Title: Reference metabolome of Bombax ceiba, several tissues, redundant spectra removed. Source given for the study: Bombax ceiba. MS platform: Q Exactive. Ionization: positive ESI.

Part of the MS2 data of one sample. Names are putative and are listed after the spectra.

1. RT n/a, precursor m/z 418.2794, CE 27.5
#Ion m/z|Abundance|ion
55.0550|4031|C4H7+
57.0342|4231|C3H5O+
67.0550|8628|C5H7+
69.0706|10000|C5H9+
70.0659|2971|
71.0498|4670|C4H7O+
79.0549|8872|C6H7+
81.0704|8110|C6H9+
83.0861|3269|C6H11+
91.0547|7061|C7H7+
93.0703|6060|C7H9+
95.0495|3740|C6H7O+
95.0860|2959|C7H11+
97.0651|5859|C6H9O+
105.0699|5669|C8H9+
107.0858|3689|C8H11+
109.0650|3159|C7H9O+
109.1014|2839|C8H13+
115.0754|5439|C6H11O2+
117.0699|2839|C9H9+
120.0808|3181|
131.0853|3870|C10H11+
133.1010|4009|C10H13+
135.0801|2949|C9H11O+
167.0701|7798|C9H11O3+
168.0738|4041|
284.1112|3550|
320.1309|2739|
2. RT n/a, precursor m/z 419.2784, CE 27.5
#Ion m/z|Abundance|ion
55.0550|4871|C4H7+
67.0549|8271|C5H7+
69.0705|4890|C5H9+
79.0548|7671|C6H7+
81.0704|10000|C6H9+
83.0861|4290|C6H11+
91.0546|8789|C7H7+
93.0704|6191|C7H9+
95.0860|6841|C7H11+
105.0701|6582|C8H9+
107.0855|3701|C8H11+
109.1015|2460|C8H13+
117.0699|5322|C9H9+
119.0857|4829|C9H11+
121.1013|2469|C9H13+
129.0698|5708|C10H9+
131.0855|8428|C10H11+
133.1009|3921|C10H13+
143.0855|4470|C11H11+
145.1009|4700|C11H13+
155.0854|2939|C12H11+
157.1008|2549|C12H13+
159.1167|2410|C12H15+
171.1163|2209|C13H15+
351.2321|4370|C24H31O2+ (CH8O3 lost)
369.2419|2140|C24H33O3+ (CH6O2 lost)
401.2688|2400|C25H37O4+ (H2O lost)
419.2797|3560|C25H39O5+ precursor
3. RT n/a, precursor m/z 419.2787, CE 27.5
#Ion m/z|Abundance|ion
55.0550|4851|C4H7+
67.0549|7671|C5H7+
69.0706|4409|C5H9+
79.0548|7241|C6H7+
81.0704|9780|C6H9+
83.0860|3201|C6H11+
91.0546|10000|C7H7+
93.0703|8188|C7H9+
95.0860|5239|C7H11+
105.0701|7510|C8H9+
107.0857|4490|C8H11+
109.1013|2150|C8H13+
117.0700|5918|C9H9+
119.0855|5142|C9H11+
121.1012|3799|C9H13+
129.0699|6499|C10H9+
131.0854|9248|C10H11+
133.1009|3101|C10H13+
143.0854|5508|C11H11+
145.1012|4009|C11H13+
155.0853|3799|C12H11+
157.1012|3411|C12H13+
159.1167|2830|C12H15+
169.1011|2561|C13H13+
195.1166|2321|C15H15+
351.2314|4431|C24H31O2+ (CH8O3 lost)
369.2426|4561|C24H33O3+ (CH6O2 lost)
401.2660|4270|
4. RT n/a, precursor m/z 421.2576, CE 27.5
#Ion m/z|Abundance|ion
55.0550|3511|C4H7+
67.0550|9502|C5H7+
69.0342|3000|C4H5O+
79.0549|8428|C6H7+
81.0339|2871|C5H5O+
81.0705|8179|C6H9+
91.0547|10000|C7H7+
93.0703|8540|C7H9+
95.0495|3630|C6H7O+
95.0860|6880|C7H11+
97.0287|4939|C5H5O2+
105.0702|8579|C8H9+
107.0857|4839|C8H11+
109.1014|3311|C8H13+
113.0004|2859|
117.0704|2800|C9H9+
119.0858|7500|C9H11+
121.1013|3130|C9H13+
127.0387|3240|C6H7O3+
131.0855|4890|C10H11+
133.1012|6670|C10H13+
145.1011|4851|C11H13+
147.1166|3459|C11H15+
159.1166|3540|C12H15+
259.2054|5659|C18H27O+
329.2108|3201|C21H29O3+ (C3H8O3 lost)
403.2492|3210|C24H35O5+ (H2O lost)
421.2581|6899|C24H37O6+ precursor
5. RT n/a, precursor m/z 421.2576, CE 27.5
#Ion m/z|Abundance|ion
55.0550|3511|C4H7+
67.0550|9502|C5H7+
69.0342|3000|C4H5O+
79.0549|8428|C6H7+
81.0339|2871|C5H5O+
81.0705|8179|C6H9+
91.0547|10000|C7H7+
93.0703|8540|C7H9+
95.0495|3630|C6H7O+
95.0860|6880|C7H11+
97.0287|4939|C5H5O2+
105.0702|8579|C8H9+
107.0857|4839|C8H11+
109.1014|3311|C8H13+
113.0004|2859|
117.0704|2800|C9H9+
119.0858|7500|C9H11+
121.1013|3130|C9H13+
127.0387|3240|C6H7O3+
131.0855|4890|C10H11+
133.1012|6670|C10H13+
145.1011|4851|C11H13+
147.1166|3459|C11H15+
159.1166|3540|C12H15+
259.2054|5659|C18H27O+
329.2108|3201|C21H29O3+ (C3H8O3 lost)
403.2492|3210|C24H35O5+ (H2O lost)
421.2581|6899|C24H37O6+ precursor
6. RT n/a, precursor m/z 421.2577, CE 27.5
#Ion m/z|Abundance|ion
55.0550|3630|
67.0549|8452|C5H7+
69.0705|2949|
79.0548|7129|C6H7+
81.0340|2920|
81.0705|7559|C6H9+
91.0547|8750|C7H7+
93.0703|8491|C7H9+
95.0859|5322|C7H11+
105.0701|10000|C8H9+
107.0857|4509|C8H11+
117.0700|4480|C9H9+
119.0856|7241|C9H11+
121.1013|3259|C9H13+
129.0701|2971|C10H9+
131.0856|6528|C10H11+
133.1011|5688|C10H13+
143.0857|2930|C11H11+
145.1011|5068|C11H13+
147.1167|4209|C11H15+
159.1168|4990|C12H15+
171.1167|2930|C13H15+
259.2055|4390|
301.2168|3101|
367.2265|3711|
385.2374|3169|C24H33O4+ (2 H2O lost)
403.2473|5518|C24H35O5+ (H2O lost)
421.2567|7749|C24H37O6+ precursor
7. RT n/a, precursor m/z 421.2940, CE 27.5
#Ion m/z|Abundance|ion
55.0550|1670|C4H7+
57.0342|1180|C3H5O+
57.0706|1090|C4H9+
67.0549|2600|C5H7+
69.0706|3340|C5H9+
79.0548|1949|C6H7+
81.0704|3669|C6H9+
83.0860|1110|C6H11+
91.0547|1140|C7H7+
93.0703|3081|C7H9+
95.0859|3181|C7H11+
97.0651|1100|C6H9O+
105.0701|1340|C8H9+
107.0857|3240|C8H11+
109.0650|1830|C7H9O+
109.1013|1360|C8H13+
119.0856|1479|C9H11+
121.1013|1390|C9H13+
123.0805|1440|C8H11O+
135.0805|2140|C9H11O+
135.1165|1689|C10H15+
137.0595|1930|C8H9O2+
305.2469|8599|
319.2629|3120|C21H35O2+
347.2574|10000|C22H35O3+ (C3H6O2 lost)
365.2682|1250|C22H37O4+ (C3H4O lost)
393.3005|930|C24H41O4+ (CO lost)
421.2939|4399|C25H41O5+ precursor
8. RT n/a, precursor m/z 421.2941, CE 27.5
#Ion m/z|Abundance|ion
55.0550|840|C4H7+
57.0343|890|C3H5O+
57.0707|3889|C4H9+
67.0549|1500|C5H7+
69.0705|1080|C5H9+
79.0547|1000|C6H7+
81.0704|2460|C6H9+
85.0653|1810|C5H9O+
93.0703|1429|C7H9+
95.0858|1870|C7H11+
105.0701|760|C8H9+
107.0857|1541|C8H11+
109.0651|1760|C7H9O+
109.1013|710|C8H13+
119.0856|800|C9H11+
121.1014|840|C9H13+
123.0805|1150|C8H11O+
135.0802|1520|C9H11O+
137.0596|2500|C8H9O2+
151.0753|800|C9H11O2+
165.1273|1020|C11H17O+
177.1272|750|C12H17O+
207.1377|960|C13H19O2+
319.2623|1340|
347.2575|10000|C22H35O3+ (C3H6O2 lost)
365.2686|1860|C22H37O4+ (C3H4O lost)
393.2994|1170|C24H41O4+ (CO lost)
421.2945|5708|C25H41O5+ precursor
9. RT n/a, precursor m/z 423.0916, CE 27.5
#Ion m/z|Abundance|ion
85.0288|200|C4H5O2+
225.0548|240|C14H9O3+
229.0490|270|C13H9O4+
253.0493|220|C15H9O4+
257.0443|1660|C14H9O5+
260.0305|330|
261.0388|460|C13H9O6+
271.0598|720|C15H11O5+
273.0389|10000|C14H9O6+
274.0448|530|
281.0442|300|C16H9O5+
285.0395|960|C15H9O6+
295.0607|420|C17H11O5+
297.0395|220|C16H9O6+
299.0186|230|
299.0544|2061|C16H11O6+
303.0495|5269|C15H11O7+
304.0522|270|
311.0546|290|C17H11O6+
313.0700|790|
323.0540|390|
327.0493|3191|
339.0495|1541|C18H11O7+ (CH8O4 lost)
351.0498|1130|C19H11O7+ (H8O4 lost)
357.0596|1020|
369.0602|1620|C19H13O8+ (3 H2O lost)
387.0702|1500|
405.0802|470|
10. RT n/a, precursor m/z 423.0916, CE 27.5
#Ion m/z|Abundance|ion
65.0393|420|
121.0285|6372|
187.0388|740|
211.0393|810|C13H7O3+
215.0335|350|
225.0539|360|
229.0493|660|C13H9O4+
243.0293|650|
257.0443|4670|C14H9O5+
260.0319|590|
261.0392|4939|C13H9O6+
271.0602|890|C15H11O5+
273.0389|10000|C14H9O6+
274.0449|720|
281.0435|420|
285.0392|4470|C15H9O6+
295.0594|400|
297.0397|400|C16H9O6+
299.0539|2469|
303.0496|6548|C15H11O7+
313.0699|740|
327.0496|3359|C17H11O7+ (C2H8O4 lost)
339.0498|1541|C18H11O7+ (CH8O4 lost)
351.0489|1090|
357.0604|980|C18H13O8+ (CH6O3 lost)
369.0603|1580|C19H13O8+ (3 H2O lost)
387.0711|1410|C19H15O9+ (2 H2O lost)
405.0805|630|
11. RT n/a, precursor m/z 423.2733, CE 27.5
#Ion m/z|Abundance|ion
55.0550|2360|C4H7+
67.0549|10000|C5H7+
69.0341|2180|C4H5O+
69.0706|2100|C5H9+
79.0548|6060|C6H7+
81.0340|2120|C5H5O+
81.0704|8442|C6H9+
91.0546|3989|C7H7+
93.0703|6709|C7H9+
95.0859|6030|C7H11+
97.0288|4890|C5H5O2+
99.0445|2859|C5H7O2+
105.0702|2810|C8H9+
107.0857|4089|C8H11+
109.1013|4509|C8H13+
119.0856|2469|C9H11+
121.1012|4150|C9H13+
123.0804|3220|C8H11O+
127.0391|3999|C6H7O3+
133.1011|2250|C10H13+
135.1168|2561|C10H15+
179.1429|5918|C12H19O+
261.2213|2590|C18H29O+
273.0389|7939|
303.0489|3611|
327.0488|2410|
331.2622|3230|
423.2693|4109|
12. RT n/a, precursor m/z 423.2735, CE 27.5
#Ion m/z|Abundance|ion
55.0550|1400|C4H7+
67.0549|10000|C5H7+
69.0706|1220|C5H9+
79.0548|2371|C6H7+
81.0704|4980|C6H9+
83.0860|1060|C6H11+
91.0546|1460|C7H7+
93.0703|2600|C7H9+
95.0859|1591|C7H11+
105.0701|580|C8H9+
107.0857|1610|C8H11+
109.1014|5928|C8H13+
111.0807|560|C7H11O+
119.0856|770|C9H11+
121.1012|1020|C9H13+
133.1010|850|C10H13+
135.1168|600|C10H15+
149.1324|1660|C11H17+
159.1166|710|C12H15+
173.1172|1880|C9H17O3+
195.1376|860|C12H19O2+
257.0438|800|
273.0389|3240|
299.0544|750|
303.0494|1860|
327.0496|1180|
339.0497|540|
423.2725|4451|C24H39O6+ precursor
13. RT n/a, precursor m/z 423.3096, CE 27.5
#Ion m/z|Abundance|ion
55.0550|870|C4H7+
57.0708|430|C4H9+
67.0549|1200|C5H7+
69.0705|1290|C5H9+
79.0548|730|C6H7+
81.0704|1750|C6H9+
83.0861|540|C6H11+
91.0547|570|C7H7+
93.0703|1120|C7H9+
95.0859|1720|C7H11+
105.0700|750|C8H9+
107.0857|1200|C8H11+
109.0651|1980|C7H9O+
109.1014|850|C8H13+
119.0855|850|C9H11+
121.1012|900|C9H13+
123.0805|6118|C8H11O+
133.1011|720|C10H13+
135.0802|1010|C9H11O+
137.0958|400|C9H13O+
145.1008|480|C11H13+
147.1163|510|C11H15+
177.1270|500|C12H17O+
179.1428|5400|C12H19O+
303.2671|470|
331.2626|3770|C22H35O2+ (C3H8O3 lost)
349.2730|1130|
423.3098|10000|C25H43O5+ precursor
14. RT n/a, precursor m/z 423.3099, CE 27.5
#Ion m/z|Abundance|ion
55.0550|440|C4H7+
57.0706|500|C4H9+
67.0549|960|C5H7+
69.0706|810|C5H9+
71.0862|450|C5H11+
79.0547|550|C6H7+
81.0705|1600|C6H9+
91.0546|440|C7H7+
93.0703|930|C7H9+
95.0860|1429|C7H11+
105.0702|750|C8H9+
107.0857|860|C8H11+
109.0650|1910|C7H9O+
109.1014|770|C8H13+
119.0857|690|C9H11+
121.1013|690|C9H13+
123.0805|3411|C8H11O+
133.1011|480|C10H13+
135.0804|710|C9H11O+
159.1168|390|C12H15+
179.1429|8711|C12H19O+
273.0388|1689|
299.0527|390|
303.0498|920|
327.0505|470|
331.2626|3750|C22H35O2+ (C3H8O3 lost)
349.2737|1020|C22H37O3+ (C3H6O2 lost)
423.3101|10000|C25H43O5+ precursor
15. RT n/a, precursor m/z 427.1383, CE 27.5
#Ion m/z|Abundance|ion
81.0705|360|
91.0546|450|C7H7+
94.0418|440|
105.0702|870|C8H9+
115.0544|410|C9H7+
122.0364|1100|C7H6O2+•
128.0618|300|
133.0648|460|C9H9O+
137.0596|10000|C8H9O2+
146.0360|300|
161.0596|2490|C10H9O2+
199.0751|1770|C13H11O2+
202.0770|900|
203.0852|1520|C16H11+
219.0800|520|C16H11O+
220.0883|520|
231.0800|1801|C17H11O+
232.0877|480|
247.0758|350|
248.0829|1080|C17H12O2+•
259.0753|1320|C18H11O2+
260.0825|530|
263.1063|780|C18H15O2+
276.0782|580|
277.0848|410|
291.1011|4360|C19H15O3+
292.1072|600|
323.1271|1960|
16. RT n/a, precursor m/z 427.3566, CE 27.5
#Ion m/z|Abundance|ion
79.0548|2710|C6H7+
81.0704|7329|C6H9+
91.0546|4509|C7H7+
93.0703|6792|C7H9+
95.0859|8628|C7H11+
105.0701|10000|C8H9+
107.0858|7798|C8H11+
109.1014|7432|C8H13+
119.0855|8491|C9H11+
121.1011|6250|C9H13+
127.1116|4551|C8H15O+
131.0852|3391|C10H11+
133.1011|8110|C10H13+
135.1167|5532|C10H15+
145.1011|4690|C11H13+
147.1166|9858|C11H15+
149.1324|2981|C11H17+
159.1167|5298|C12H15+
161.1325|5981|C12H17+
173.1327|3870|C13H17+
175.1477|2871|C13H19+
187.1480|3201|C14H19+
189.1636|7119|C14H21+
201.1635|4470|C15H21+
203.1793|3340|C15H23+
215.1793|3159|C16H23+
409.3462|6582|C29H45O+ (H2O lost)
427.3572|3989|C29H47O2+ precursor
17. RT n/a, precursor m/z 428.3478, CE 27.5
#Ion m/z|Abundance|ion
55.0550|330|C4H7+
67.0549|750|C5H7+
69.0705|1250|C5H9+
70.0658|600|C4H8N+
72.0814|970|C4H10N+
81.0340|470|C5H5O+
81.0704|670|C6H9+
84.0812|510|C5H10N+
91.0541|330|C7H7+
97.0291|370|C5H5O2+
97.0653|370|C6H9O+
98.0604|1030|C5H8NO+
105.0701|460|C8H9+
109.1012|410|C8H13+
112.0759|330|C6H10NO+
112.1122|350|C7H14N+
115.0754|580|C6H11O2+
126.0913|410|C7H12NO+
133.1010|410|C10H13+
154.1225|580|C9H16NO+
172.1329|2991|C9H18NO2+
180.1381|370|C11H18NO+
186.1482|430|C10H20NO2+
208.1693|1541|C13H22NO+
226.1798|3530|C13H24NO2+
285.0382|370|
410.3377|560|C23H44N3O3+ (H2O lost)
428.3478|10000|C23H46N3O4+ precursor
18. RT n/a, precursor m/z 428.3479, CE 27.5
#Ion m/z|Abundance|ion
58.0659|360|
67.0552|200|
69.0706|200|
70.0658|210|
71.0862|1120|C5H11+
72.0815|830|C4H10N+
79.0548|260|
81.0704|250|
84.0814|310|
93.0704|240|
98.0603|370|
99.0808|1910|C6H11O+
107.0858|220|
112.1123|360|
128.1066|230|
156.1381|10000|C9H18NO+
172.1332|350|
208.1692|260|
224.1648|380|
226.1796|290|
238.1798|650|C14H24NO2+
410.3371|6782|C23H44N3O3+ (H2O lost)
411.3419|290|
428.3478|4561|C23H46N3O4+ precursor
19. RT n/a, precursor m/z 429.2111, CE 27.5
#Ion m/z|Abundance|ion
55.0550|1560|C4H7+
57.0343|1720|C3H5O+
67.0549|2070|C5H7+
69.0341|3101|C4H5O+
79.0547|1440|C6H7+
81.0340|9639|C5H5O+
81.0704|2150|C6H9+
83.0497|2170|C5H7O+
83.0860|2100|C6H11+
85.0290|2200|C4H5O2+
91.0543|1840|C7H7+
93.0704|1610|C7H9+
95.0496|2300|C6H7O+
97.0287|4951|C5H5O2+
105.0702|1760|C8H9+
109.0286|1331|C6H5O2+
111.0806|1190|C7H11O+
119.0856|1541|C9H11+
121.1013|1010|C9H13+
127.0388|1260|C6H7O3+
131.0853|1120|C10H11+
147.1166|1500|C11H15+
157.1010|1120|C12H13+
175.1117|1610|C12H15O+
193.1220|6880|C12H17O2+
211.1326|10000|C12H19O3+
285.1689|2380|
429.2118|6250|C21H33O9+ precursor
20. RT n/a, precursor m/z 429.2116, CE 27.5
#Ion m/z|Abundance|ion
57.0342|3921|C3H5O+
61.0292|2891|C2H5O2+
67.0550|5249|C5H7+
69.0341|2629|C4H5O+
79.0548|3989|C6H7+
81.0340|10000|C5H5O+
81.0704|3320|C6H9+
85.0288|4629|C4H5O2+
91.0541|4380|C7H7+
93.0702|2671|C7H9+
95.0495|9692|C6H7O+
97.0287|4451|C5H5O2+
105.0701|3391|C8H9+
107.0496|2469|C7H7O+
109.0285|2450|C6H5O2+
119.0859|2820|C9H11+
123.0441|4370|C7H7O2+
163.1116|2610|C11H15O+
175.0752|2529|C11H11O2+
193.1221|4070|C12H17O2+
211.1327|2959|C12H19O3+
235.1326|8159|C14H19O3+
267.1590|3560|C15H23O4+
273.1482|3130|
301.1431|2681|C18H21O4+
309.1693|3760|C17H25O5+
411.3412|4961|
429.2114|3589|C21H33O9+ precursor
21. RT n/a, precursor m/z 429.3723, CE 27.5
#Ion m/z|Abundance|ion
57.0707|1940|C4H9+
67.0550|470|C5H7+
69.0707|470|C5H9+
71.0862|1140|C5H11+
81.0704|690|C6H9+
85.1017|580|C6H13+
93.0700|270|
95.0860|650|C7H11+
105.0701|290|
107.0860|630|C8H11+
109.1013|660|C8H13+
119.0858|420|C9H11+
121.1011|290|
131.0852|350|
135.0803|600|C9H11O+
137.0960|1030|C9H13O+
149.0960|1320|C10H13O+
159.1166|290|
163.1117|1910|C11H15O+
165.0909|10000|C10H13O2+
173.1321|270|
175.1114|670|C12H15O+
177.0910|1180|C11H13O2+
191.1065|1040|C12H15O2+
201.1275|310|
205.1223|900|C13H17O2+
219.1376|460|C14H19O2+
429.3725|3560|C29H49O2+ precursor
22. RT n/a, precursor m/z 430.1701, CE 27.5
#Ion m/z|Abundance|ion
53.0393|860|C4H5+
55.0186|1130|C3H3O+
57.0343|620|C3H5O+
61.0291|870|C2H5O2+
68.9978|440|
69.0342|3501|C4H5O+
69.8945|410|
71.0498|550|C4H7O+
73.0290|870|C3H5O2+
81.0340|3799|C5H5O+
85.0289|10000|C4H5O2+
87.0081|3831|C3H3O3+
97.0288|4041|C5H5O2+
99.0444|1970|C5H7O2+
105.0185|3081|C3H5O4+
108.0444|1040|C6H6NO+
109.0286|3850|C6H5O2+
117.0186|560|C4H5O4+
126.0551|490|C6H8NO2+
127.0389|7612|C6H7O3+
129.0182|350|C5H5O4+
145.0493|3911|C6H9O4+
147.0284|320|C5H7O5+
159.0286|2930|C6H7O5+
213.0394|480|C9H9O6+
230.0645|330|
231.0494|1440|C9H11O7+
248.0760|390|

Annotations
1 (418.2794): Ion formula C21H40NO7+; adduct and structure open. (p = 0.99)
2 (419.2784): Ion formula C25H39O5+; adduct and structure open.
3 (419.2787): Ion formula C25H39O5+; adduct and structure open.
4 (421.2576): Ion formula C24H37O6+; adduct and structure open.
5 (421.2576): Ion formula C24H37O6+; adduct and structure open. (p = 1.00)
6 (421.2577): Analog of Bufalin (CC12CCC(O)CC1CCC1C2CCC2(C)C(c3ccc(=O)oc3)CCC12O); mass difference +34.0055, +H2O2. Ion C24H37O6+, neutral C24H36O6. Probably two hydroxyls across a double bond; the site is not known. The formula is firmer than the structure.
7 (421.2940): Ion formula C25H41O5+; adduct and structure open.
8 (421.2941): Ion formula C25H41O5+; adduct and structure open. (p = 0.98)
9 (423.0916): C19H18O11, seen as [M+H]+. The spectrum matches Mangiferin, O=c1c2cc(O)c(O)cc2oc2cc(O)c(C3OC(CO)C(O)C(O)C3O)c(O)c12 (MSI level 2). The spectrum does not separate it from 2-C-beta-Glucofuranosylmangiferin (O=c1c2cc(O)c(O)cc2oc2cc(O)c(C3OC(C(O)CO)C(O)C3O)c(O)c12). Class: Organoheterocyclic compounds / Benzopyrans.
10 (423.0916): Tentative: Mangiferin (C19H18O11, [M+H]+), O=c1c2cc(O)c(O)cc2oc2cc(O)c(C3OC(CO)C(O)C(O)C3O)c(O)c12, or a close isomer. Ambiguous: 2-C-beta-Glucofuranosylmangiferin (O=c1c2cc(O)c(O)cc2oc2cc(O)c(C3OC(C(O)CO)C(O)C3O)c(O)c12) fits too. Compound class: Organoheterocyclic compounds > Benzopyrans.
11 (423.2733): Ion formula C24H39O6+; adduct and structure open.
12 (423.2735): Ion formula C24H39O6+; adduct and structure open. Likely class: Fatty Acyls.
13 (423.3096): C25H43O5+; most likely C25H42O5 as [M+H]+. No structure assigned.
Ranked candidates for C25H42O5 [M+H]+: CCCCCc1oc(C=CCCCCCCCCC(=O)OCC(O)CO)c(C)c1C (in silico) 0.16; not listed 0.84
14 (423.3099): C25H43O5+; most likely C25H42O5 as [M+H]+. No structure assigned. (p = 0.81).
Ranked candidates for C25H42O5 [M+H]+: CCCCCc1oc(C=CCCCCCCCCC(=O)OCC(O)CO)c(C)c1C (in silico) 0.16; not listed 0.84
15 (427.1383): Ion formula C23H23O8+; adduct and structure open. (p = 0.93)
16 (427.3566): Ion formula C29H47O2+; adduct and structure open. Likely class: Prenol lipids.
17 (428.3478): Ion formula probably C23H46N3O4+.
18 (428.3479): C23H46N3O4+; most likely C23H45N3O4 as [M+H]+. No structure assigned.
19 (429.2111): Ion formula C21H33O9+; adduct and structure open.
20 (429.2116): Ion formula C21H33O9+; adduct and structure open. (p = 0.96)
21 (429.3723): Ion formula C29H49O2+; adduct and structure open. Likely class: Prenol lipids.
Ranked candidates: Cc1c(C)c2c(c(C)c1O)C=CC(C)(CCCC(C)CCCC(C)CCCC(C)C)O2 as [M+H]+ 0.12; Tocopherylquinone, CC1=C(C)C(=O)C(CCC(C)(O)CCCC(C)CCCC(C)CCCC(C)C)=C(C)C1=O as [M+H-H2O]+ 0.09; Cc1c(C)c2c(c(C)c1O)CCC(C)(CCCC(C)CCCC(C)CCCC(C)(C)O)O2 as [M+H-H2O]+ 0.04; 13-hydroxy-alpha-tocopherol, Cc1c(C)c2c(c(C)c1O)CCC(C)(CCCC(C)CCCC(C)CCCC(C)CO)O2 as [M+H-H2O]+ 0.03; not listed 0.72
22 (430.1701): Level 3: related to the [M+NH4]+ ion of a known compound, Cc1cc(OC2OC(COC(=O)CC(=O)O)C(O)C(O)C2O)c(C(C)C)cc1O, with -H2 (-2.0157 Da). That gives C19H24O10 ([M+NH4]+).
